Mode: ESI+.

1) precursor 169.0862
169.0866 27 C9H13O3+ (precursor)
151.0757 11 C9H11O2+ (loss of H2O)
127.0757 21 C7H11O2+ (loss of C2H2O)
126.0917 19
123.1169 8
123.0807 52 C8H11O+ (loss of CH2O2)
112.0759 39
111.0443 30 C6H7O2+ (loss of C3H6O)
109.1013 14
109.0651 100 C7H9O+ (loss of C2H4O2)
98.0604 39
81.0702 51 C6H9+ (loss of C3H4O3)
69.0702 11 C5H9+
55.0548 12 C4H7+
Interpretation: C9H13O3+; most likely C9H12O3 as [M+H]+. No structure assigned. It comes off at 3.6 min.
Chance of each structure for C9H12O3 [M+H]+: 3-methyl-2-(3-oxobutyl)-2H-furan-5-one, CC(=O)CCC1OC(=O)C=C1C, p=0.40 | 3,5-dimethyl-5-(2-oxopropyl)furan-2-one, CC(=O)CC1(C)C=C(C)C(=O)O1, p=0.10 | CC(=O)CCC1=C(C)COC1=O (in silico), p=0.05 | none of these, p=0.45

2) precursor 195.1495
195.1500 100 C11H19N2O+ (precursor)
178.1237 3 C11H16NO+ (loss of NH3)
177.1277 4
159.1178 3
150.1282 10 C10H16N+ (loss of CH3NO)
149.1326 3
137.0964 10 C9H13O+ (loss of C2H6N2)
135.1173 3 C10H15+ (loss of CH4N2O)
121.1014 6 C9H13+ (loss of C2H6N2O)
119.0859 4 C9H11+ (loss of C2H8N2O)
111.0807 3 C7H11O+ (loss of C4H8N2)
109.1014 3 C8H13+ (loss of C3H6N2O)
107.0858 3 C8H11+ (loss of C3H8N2O)
89.0597 4
Interpretation: Ion formula C11H19N2O+; adduct and structure open. It comes off at 3.8 min.

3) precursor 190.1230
174.0910 19 C11H12NO+ (loss of CH4)
151.1122 16 C10H15O+ (loss of C2HN)
150.1283 28
150.0920 31 C9H12NO+ (loss of C3H4)
136.1128 72 C9H14N+ (loss of C3H2O)
133.1017 31 C10H13+ (loss of C2H3NO)
128.0195 28
119.0857 22 C9H11+ (loss of C3H5NO)
110.0091 16
107.9670 21
105.0698 23 C8H9+ (loss of C4H7NO)
91.0544 35 C7H7+ (loss of C5H9NO)
59.0497 100 C3H7O+
57.0704 26 C4H9+
Interpretation: Ion formula C12H16NO+; adduct and structure open. It comes off at 3.8 min.

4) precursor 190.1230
190.1230 100 C12H16NO+ (precursor)
162.0918 3 C10H12NO+ (loss of C2H4)
148.1118 3 C10H14N+ (loss of C2H2O)
145.1017 3 C11H13+ (loss of CH3NO)
131.0860 5 C10H11+ (loss of C2H5NO)
122.0967 4 C8H12N+ (loss of C4H4O)
117.0700 4 C9H9+ (loss of C3H7NO)
105.0700 6 C8H9+ (loss of C4H7NO)
91.0542 6 C7H7+ (loss of C5H9NO)
73.0282 2
69.0339 7 C4H5O+
Interpretation: Ion formula C12H16NO+; adduct and structure open. It comes off at 3.7 min.

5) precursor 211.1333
193.1222 21 C12H17O2+ (loss of H2O)
175.1118 15 C12H15O+ (loss of 2 H2O)
165.1279 10 C11H17O+ (loss of CH2O2)
153.0910 12 C9H13O2+ (loss of C3H6O)
151.1120 100 C10H15O+ (loss of C2H4O2)
149.0600 41 C9H9O2+ (loss of C3H10O)
147.1174 32 C11H15+ (loss of CH2O2 + H2O)
123.1171 14 C9H15+ (loss of C3H4O3)
123.0808 26 C8H11O+ (loss of C4H8O2)
121.1013 8 C9H13+ (loss of C3H6O3)
119.0856 18 C9H11+ (loss of C3H8O3)
109.1015 8 C8H13+
109.0651 10 C7H9O+
105.0338 23 C7H5O+
Interpretation: Ion formula C12H19O3+; adduct and structure open. It comes off at 3.7 min.

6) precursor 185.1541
167.1431 22 C11H19O+ (loss of H2O)
158.0968 31
149.1331 28 C11H17+ (loss of 2 H2O)
123.1172 100 C9H15+ (loss of C2H6O2)
121.1013 13 C9H13+ (loss of C2H8O2)
118.0656 16
117.9799 11
114.9566 15
109.1014 27 C8H13+ (loss of C3H8O2)
107.0856 15 C8H11+ (loss of C3H10O2)
95.0857 10 C7H11+ (loss of C4H10O2)
85.0649 10 C5H9O+
84.9599 38
57.0341 31 C3H5O+
Interpretation: C11H21O2+; most likely C11H20O2 as [M+H]+. No structure assigned. It comes off at 4.1 min.
Chance of each structure for C11H20O2 [M+H]+: undecane-2,9-dione, CCC(=O)CCCCCCC(C)=O, p=0.10 | CCC(=O)C1(C)CC(O)CC1(C)C, p=0.04 | none of these, p=0.86

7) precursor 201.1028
201.1028 100 C12H13N2O+ (precursor)
175.1232 1
174.1279 2
173.1077 1 C11H13N2+ (loss of CO)
158.0969 1 C11H12N+ (loss of HNCO)
128.1437 1
124.0759 2 C7H10NO+ (loss of C5H3N)
119.0690 2
118.0654 11 C8H8N+ (loss of C4H5NO)
111.0683 3
110.0603 2 C6H8NO+ (loss of C6H5N)
105.0701 2 C8H9+ (loss of C4H4N2O)
91.0543 8 C7H7+
56.0500 2 C3H6N+
Interpretation: C12H13N2O+; most likely C12H12N2O as [M+H]+. No structure assigned. It comes off at 3.8 min.
Chance of each structure for C12H12N2O [M+H]+: 4-benzylidene-2-ethyl-1H-imidazol-5-one, CCC1=NC(=Cc2ccccc2)C(=O)N1, p=0.38 | none of these, p=0.62

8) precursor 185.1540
167.1431 14 C11H19O+ (loss of H2O)
149.1325 18 C11H17+ (loss of 2 H2O)
143.9971 11
127.1122 13 C8H15O+ (loss of C3H6O)
123.1172 100 C9H15+ (loss of C2H6O2)
121.1014 13 C9H13+ (loss of C2H8O2)
117.9804 13
109.1014 19 C8H13+ (loss of C3H8O2)
109.0649 15
107.0856 21 C8H11+ (loss of C3H10O2)
85.0651 29 C5H9O+
84.9599 28
83.0860 11 C6H11+
69.0702 13 C5H9+
Interpretation: Ion formula C11H21O2+; adduct and structure open. It comes off at 4.0 min.

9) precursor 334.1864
149.0600 21 C9H9O2+
131.0708 21 C6H11O3+
123.0807 22 C8H11O+
115.0757 24 C6H11O2+
113.0600 67 C6H9O2+
111.0807 20 C7H11O+
109.0651 21 C7H9O+
101.0599 58 C5H9O2+
99.0442 20 C5H7O2+
97.0650 100 C6H9O+
95.0857 22 C7H11+
69.0702 26 C5H9+
59.0497 24 C3H7O+
57.0340 19 C3H5O+
Interpretation: C15H28NO7+; most likely C15H24O7 as [M+NH4]+. No structure assigned. It comes off at 3.8 min.
Chance of each structure for C15H24O7 [M+NH4]+: CC1(C)OCC(C2OC(C)(C)OC2C2OC(C)(C)OC2=O)O1, p=0.11 | none of these, p=0.89

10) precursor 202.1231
202.1225 100 C13H16NO+ (precursor)
181.9547 1
174.1270 3
145.1006 2 C11H13+ (loss of C2H3NO)
143.0855 3 C11H11+ (loss of C2H5NO)
128.1430 1
124.0758 9 C7H10NO+ (loss of C6H6)
123.1167 2
111.0676 3
110.0599 2 C6H8NO+ (loss of C7H8)
105.0697 5 C8H9+ (loss of C5H7NO)
97.0653 1 C6H9O+
95.0856 1 C7H11+
91.0541 5 C7H7+
Interpretation: Ion formula C13H16NO+; adduct and structure open. It comes off at 3.8 min.

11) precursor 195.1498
195.1503 100 C11H19N2O+ (precursor)
177.1281 7
151.1238 7 C9H15N2+ (loss of C2H4O)
149.1331 9
137.0964 25 C9H13O+ (loss of C2H6N2)
136.1129 6 C9H14N+ (loss of C2H5NO)
135.1176 8 C10H15+ (loss of CH4N2O)
121.1014 15 C9H13+ (loss of C2H6N2O)
119.0861 9 C9H11+ (loss of C2H8N2O)
111.0809 6 C7H11O+ (loss of C4H8N2)
107.0858 7 C8H11+ (loss of C3H8N2O)
89.0598 8
86.0968 13 C5H12N+
82.0654 12 C5H8N+
Interpretation: Ion formula C11H19N2O+; adduct and structure open. It comes off at 3.6 min.

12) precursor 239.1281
164.0791 5
163.0756 83 C10H11O2+ (loss of C3H8O2)
105.0337 100 C7H5O+
59.0497 90 C3H7O+
57.0340 5 C3H5O+
Interpretation: C13H19O4+; most likely C13H18O4 as [M+H]+. No structure assigned. It comes off at 4.0 min.
Chance of each structure for C13H18O4 [M+H]+: 2-[2-(2-methoxyethoxy)ethoxy]-1-phenylethanone, COCCOCCOCC(=O)c1ccccc1, p=0.14 | 1-(2-hydroxypropoxy)propan-2-yl benzoate, CC(O)COCC(C)OC(=O)c1ccccc1, p=0.09 | none of these, p=0.77

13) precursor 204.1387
204.1386 100 C13H18NO+ (precursor)
169.0854 9
162.1269 6
160.1116 5 C11H14N+ (loss of C2H4O)
148.0764 4 C9H10NO+ (loss of C4H8)
145.1012 8 C11H13+ (loss of C2H5NO)
132.0803 4 C9H10N+ (loss of C4H8O)
123.0802 5 C8H11O+ (loss of C5H7N)
122.0961 4 C8H12N+ (loss of C5H6O)
109.0647 13 C7H9O+ (loss of C6H9N)
105.0697 13 C8H9+ (loss of C5H9NO)
95.9850 4
86.9268 3
81.0699 4 C6H9+
Interpretation: Ion formula C13H18NO+; adduct and structure open. It comes off at 4.0 min.

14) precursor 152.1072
137.0964 12
112.1123 47
112.0759 15 C6H10NO+ (loss of C3H4)
111.0806 19 C7H11O+ (loss of C2H3N)
109.1013 27 C8H13+ (loss of HNCO)
98.0965 21 C6H12N+ (loss of C3H2O)
98.0602 32 C5H8NO+ (loss of C4H6)
97.0648 14 C6H9O+ (loss of C3H5N)
95.0856 29 C7H11+ (loss of C2H3NO)
86.0966 100 C5H12N+ (loss of C4H2O)
83.0493 27 C5H7O+ (loss of C4H7N)
81.0701 8 C6H9+ (loss of C3H5NO)
69.0703 23 C5H9+ (loss of C4H5NO)
69.0339 90 C4H5O+ (loss of C5H9N)
Interpretation: Ion formula probably C9H14NO+. It comes off at 3.7 min.

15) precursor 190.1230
190.1229 100 C12H16NO+ (precursor)
153.1236 4
150.0913 8 C9H12NO+ (loss of C3H4)
148.1128 6 C10H14N+ (loss of C2H2O)
148.0758 5 C9H10NO+ (loss of C3H6)
145.1019 6 C11H13+ (loss of CH3NO)
131.0858 5 C10H11+ (loss of C2H5NO)
119.0855 5 C9H11+ (loss of C3H5NO)
110.0603 4 C6H8NO+ (loss of C6H8)
105.9632 5
105.0702 7 C8H9+ (loss of C4H7NO)
73.0286 4
59.0497 27 C3H7O+
57.0704 10 C4H9+
Interpretation: Ion formula probably C12H16NO+. It comes off at 3.8 min.

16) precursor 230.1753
213.1486 9 C12H21O3+ (loss of NH3)
212.1646 48 C12H22NO2+ (loss of H2O)
195.1385 100 C12H19O2+ (loss of H2O + NH3)
177.1279 46 C12H17O+ (loss of 2 H2O + NH3)
167.1432 9 C11H19O+ (loss of CH5NO2)
166.1596 14 C11H20N+ (loss of CH2O2 + H2O)
149.1330 40 C11H17+ (loss of CH7NO3)
137.0968 37 C9H13O+ (loss of C3H11NO2)
121.1016 33 C9H13+
119.0856 10 C9H11+
111.0805 19 C7H11O+
109.1014 11 C8H13+
107.0855 9 C8H11+
83.0857 11 C6H11+
Interpretation: Ion formula C12H24NO3+; adduct and structure open. Class: Lactones. It comes off at 3.6 min.

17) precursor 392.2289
169.0861 18 C9H13O3+
150.0272 11
149.0237 100 C8H5O3+
123.0804 27 C8H11O+
115.0753 17 C6H11O2+
113.0598 45 C6H9O2+
109.0651 19 C7H9O+
101.0599 18 C5H9O2+
99.0443 21 C5H7O2+
97.0650 50 C6H9O+
95.0855 13 C7H11+
86.0963 12
71.0859 15 C5H11+
57.0704 11 C4H9+
Interpretation: C18H34NO8+; most likely C18H30O8 as [M+NH4]+. No structure assigned. It comes off at 3.8 min.

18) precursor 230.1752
196.1418 9
195.1385 100 C12H19O2+ (loss of H2O + NH3)
177.1279 42 C12H17O+ (loss of 2 H2O + NH3)
159.1171 5 C12H15+ (loss of H9NO3)
155.1071 5 C9H15O2+ (loss of C3H9NO)
153.1274 4 C10H17O+ (loss of C2H7NO2)
149.1327 27 C11H17+ (loss of CH7NO3)
137.0965 34 C9H13O+ (loss of C3H11NO2)
121.1014 26 C9H13+
119.0860 7 C9H11+
111.0805 6 C7H11O+
109.1012 4 C8H13+
85.0650 4 C5H9O+
Interpretation: C12H24NO3+; most likely C12H20O3 as [M+NH4]+. No structure assigned. It comes off at 3.7 min.

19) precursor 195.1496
195.1504 100 C11H19N2O+ (precursor)
177.1281 7
168.1387 10 C10H18NO+ (loss of HCN)
153.0912 5
149.1330 6
139.0875 7 C7H11N2O+ (loss of C4H8)
138.1286 7 C9H16N+ (loss of C2H3NO)
137.0966 28 C9H13O+ (loss of C2H6N2)
135.1174 8 C10H15+ (loss of CH4N2O)
135.0448 5
121.1019 14 C9H13+ (loss of C2H6N2O)
119.0860 7 C9H11+ (loss of C2H8N2O)
109.9588 5
89.0600 8
Interpretation: Ion formula C11H19N2O+; adduct and structure open. It comes off at 3.7 min.

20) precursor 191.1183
191.1179 100 C11H15N2O+ (precursor)
150.0909 5 C9H12NO+ (loss of C2H3N)
148.1124 3 C10H14N+ (loss of HNCO)
122.0965 12 C8H12N+ (loss of C3H3NO)
111.0187 2
105.0704 15 C8H9+ (loss of C3H6N2O)
91.0540 4 C7H7+
73.0286 2
69.0338 3 C4H5O+
60.0812 5 C3H10N+
59.0497 3 C3H7O+
Interpretation: Ion formula C11H15N2O+; adduct and structure open. It comes off at 3.7 min.

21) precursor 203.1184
203.1185 100 C12H15N2O+ (precursor)
186.0914 5 C12H12NO+ (loss of NH3)
175.1237 5 C11H15N2+ (loss of CO)
169.0857 5
162.0917 2 C10H12NO+ (loss of C2H3N)
161.1070 2 C10H13N2+ (loss of C2H2O)
161.0710 6 C9H9N2O+ (loss of C3H6)
160.1125 4 C11H14N+ (loss of HNCO)
158.0970 3 C11H12N+ (loss of CH3NO)
136.0761 4 C8H10NO+ (loss of C4H5N)
123.0806 2 C8H11O+ (loss of C4H4N2)
122.0602 2 C7H8NO+ (loss of C5H7N)
109.0650 6 C7H9O+ (loss of C5H6N2)
91.0544 2 C7H7+
Interpretation: Ion formula C12H15N2O+; adduct and structure open. It comes off at 3.6 min.

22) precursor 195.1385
177.1274 40 C12H17O+ (loss of H2O)
159.1167 13 C12H15+ (loss of 2 H2O)
149.1328 28 C11H17+ (loss of CH2O2)
138.1007 9
137.0966 100 C9H13O+ (loss of C3H6O)
135.1170 15 C10H15+ (loss of C2H4O2)
125.1079 11
121.1012 75 C9H13+ (loss of C3H6O2)
119.0857 27 C9H11+ (loss of C3H8O2)
107.0855 11 C8H11+ (loss of C4H8O2)
93.0698 12 C7H9+
89.0602 12
85.0649 16 C5H9O+
81.0703 11 C6H9+
Interpretation: Ion formula C12H19O2+; adduct and structure open. It comes off at 3.7 min.

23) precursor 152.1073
152.1073 100 C9H14NO+ (precursor)
137.0837 5 C8H11NO+•
128.0194 6
124.1124 5 C8H14N+ (loss of CO)
124.0760 6 C7H10NO+ (loss of C2H4)
110.0965 3 C7H12N+ (loss of C2H2O)
110.0603 10 C6H8NO+ (loss of C3H6)
110.0089 4
109.0525 4
100.0245 2
96.0445 46 C5H6NO+ (loss of C4H8)
82.0654 3 C5H8N+ (loss of C4H6O)
59.0734 6
58.0655 4 C3H8N+ (loss of C6H6O)
Interpretation: Ion formula C9H14NO+; adduct and structure open. It comes off at 3.6 min.

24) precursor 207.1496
207.1498 100 C12H19N2O+ (precursor)
190.1239 5 C12H16NO+ (loss of NH3)
179.1543 3 C11H19N2+ (loss of CO)
165.1027 4 C9H13N2O+ (loss of C3H6)
151.0863 4 C8H11N2O+ (loss of C4H8)
148.1124 5 C10H14N+ (loss of C2H5NO)
140.1072 6 C8H14NO+ (loss of C4H5N)
134.0966 3 C9H12N+ (loss of C3H7NO)
114.0917 12 C6H12NO+ (loss of C6H7N)
111.0445 4
110.0964 3 C7H12N+ (loss of C5H7NO)
84.9599 8
70.0656 5 C4H8N+
69.0338 4 C4H5O+
Interpretation: Ion formula C12H19N2O+; adduct and structure open. It comes off at 3.6 min.

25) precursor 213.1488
195.1384 40 C12H19O2+ (loss of H2O)
177.1279 45 C12H17O+ (loss of 2 H2O)
159.1167 11 C12H15+ (loss of 3 H2O)
149.1327 55 C11H17+ (loss of CH2O2 + H2O)
137.0966 100 C9H13O+ (loss of C3H8O2)
135.1172 18 C10H15+ (loss of C2H6O3)
121.1015 72 C9H13+ (loss of C3H8O3)
119.0858 19 C9H11+ (loss of C3H10O3)
111.0806 24 C7H11O+
109.1015 25 C8H13+
107.0856 17 C8H11+
97.0647 10 C6H9O+
93.0697 10 C7H9+
83.0857 12 C6H11+
Interpretation: C12H21O3+; most likely C12H20O3 as [M+H]+. No structure assigned. It comes off at 3.6 min.

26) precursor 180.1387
180.1386 100 C11H18NO+ (precursor)
148.0762 4
138.1284 3 C9H16N+ (loss of C2H2O)
138.0916 5 C8H12NO+ (loss of C3H6)
124.0760 5 C7H10NO+ (loss of C4H8)
123.0807 73 C8H11O+ (loss of C3H7N)
121.1014 10 C9H13+ (loss of C2H5NO)
Interpretation: Ion formula C11H18NO+; adduct and structure open. It comes off at 3.6 min.

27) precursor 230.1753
213.1486 18 C12H21O3+ (loss of NH3)
196.1415 9
195.1386 100 C12H19O2+ (loss of H2O + NH3)
177.1278 36 C12H17O+ (loss of 2 H2O + NH3)
167.1435 42 C11H19O+ (loss of CH5NO2)
149.1325 17 C11H17+ (loss of CH7NO3)
144.0811 6
137.0966 20 C9H13O+ (loss of C3H11NO2)
123.0807 8 C8H11O+
121.1016 21 C9H13+
111.0804 5 C7H11O+
109.1016 5 C8H13+
91.0544 7 C7H7+
57.0340 7 C3H5O+
Interpretation: C12H24NO3+; most likely C12H20O3 as [M+NH4]+. No structure assigned. Class: Lactones. It comes off at 3.8 min.

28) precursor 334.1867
169.0863 21 C9H13O3+
149.0600 27 C9H9O2+
131.0706 17 C6H11O3+
123.0807 18 C8H11O+
115.0757 17 C6H11O2+
113.0601 42 C6H9O2+
109.0650 20 C7H9O+
101.0601 29 C5H9O2+
99.0442 20 C5H7O2+
97.0650 100 C6H9O+
70.0655 22
69.0703 20 C5H9+
59.0496 17 C3H7O+
57.0340 19 C3H5O+
Interpretation: Ion formula C15H28NO7+; adduct and structure open. It comes off at 3.7 min.

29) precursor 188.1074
188.1070 100 C12H14NO+ (precursor)
171.0803 5 C12H11O+ (loss of NH3)
161.1071 4
145.1011 4 C11H13+ (loss of HNCO)
143.0851 8 C11H11+ (loss of CH3NO)
131.0854 5 C10H11+ (loss of C2H3NO)
125.0959 7
122.0965 7 C8H12N+ (loss of C4H2O)
122.0601 5 C7H8NO+ (loss of C5H6)
111.0804 7 C7H11O+ (loss of C5H3N)
105.0701 18 C8H9+ (loss of C4H5NO)
94.0287 14 C5H4NO+ (loss of C7H10)
91.0541 6 C7H7+ (loss of C5H7NO)
69.0336 12 C4H5O+
Interpretation: Ion formula C12H14NO+; adduct and structure open. It comes off at 3.7 min.
Chance of each structure for C12H13NO [M+H]+: CC#CC(=O)NCCc1ccccc1 (in silico), p=0.12 | none of these, p=0.88

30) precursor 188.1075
173.0950 8
172.1123 10
172.0746 7
162.1274 7
148.1118 21
148.0759 23 C9H10NO+ (loss of C3H4)
119.0855 14 C9H11+ (loss of C3H3NO)
105.9631 18
105.0701 81 C8H9+ (loss of C4H5NO)
91.0543 11 C7H7+ (loss of C5H7NO)
83.9929 6
62.9966 5
58.0657 100 C3H8N+
Interpretation: Ion formula C12H14NO+; adduct and structure open. It comes off at 4.0 min.

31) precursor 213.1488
195.1385 61 C12H19O2+ (loss of H2O)
177.1277 65 C12H17O+ (loss of 2 H2O)
167.1433 22 C11H19O+ (loss of CH2O2)
159.1171 19 C12H15+ (loss of 3 H2O)
149.1332 46 C11H17+ (loss of CH2O2 + H2O)
137.0965 100 C9H13O+ (loss of C3H8O2)
135.1170 25 C10H15+ (loss of C2H6O3)
121.1016 68 C9H13+ (loss of C3H8O3)
119.0858 22 C9H11+ (loss of C3H10O3)
111.0807 35 C7H11O+
109.1014 38 C8H13+
109.0649 30 C7H9O+
107.0859 24 C8H11+
97.0651 18 C6H9O+
Interpretation: Ion formula C12H21O3+; adduct and structure open. It comes off at 3.7 min.

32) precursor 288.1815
155.1066 39 C9H15O2+
153.0914 32 C9H13O2+
137.0966 35 C9H13O+
125.0967 38 C8H13O+
123.0807 93 C8H11O+
121.1018 31 C9H13+
113.0601 34 C6H9O2+
111.0807 89 C7H11O+
109.1016 33 C8H13+
109.0652 31 C7H9O+
107.0854 38 C8H11+
101.0600 34 C5H9O2+
99.0443 100 C5H7O2+
97.0650 58 C6H9O+
Interpretation: Ion formula C14H26NO5+; adduct and structure open. It comes off at 3.8 min.

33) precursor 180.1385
180.1386 100 C11H18NO+ (precursor)
139.9644 3
138.0916 9 C8H12NO+ (loss of C3H6)
124.0760 13 C7H10NO+ (loss of C4H8)
123.0809 43 C8H11O+ (loss of C3H7N)
121.1014 7 C9H13+ (loss of C2H5NO)
110.0601 9 C6H8NO+ (loss of C5H10)
98.0602 3 C5H8NO+ (loss of C6H10)
96.0807 3 C6H10N+ (loss of C5H8O)
94.0289 9 C5H4NO+ (loss of C6H14)
88.1122 6 C5H14N+ (loss of C6H4O)
79.0545 3 C6H7+
78.9857 3
68.0499 14 C4H6N+
Interpretation: Ion formula C11H18NO+; adduct and structure open. It comes off at 3.8 min.

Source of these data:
Organism or sample type: Homo sapiens
Mass spectrometer: Q Exactive
Preparation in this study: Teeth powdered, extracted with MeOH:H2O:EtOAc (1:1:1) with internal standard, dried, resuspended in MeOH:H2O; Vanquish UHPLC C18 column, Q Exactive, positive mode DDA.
Treatment: hydrogen peroxide bleaching
Method: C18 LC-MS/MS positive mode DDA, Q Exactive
Material: tooth crown (enamel and dentin)
Project: phase 3 300 human teeth samples
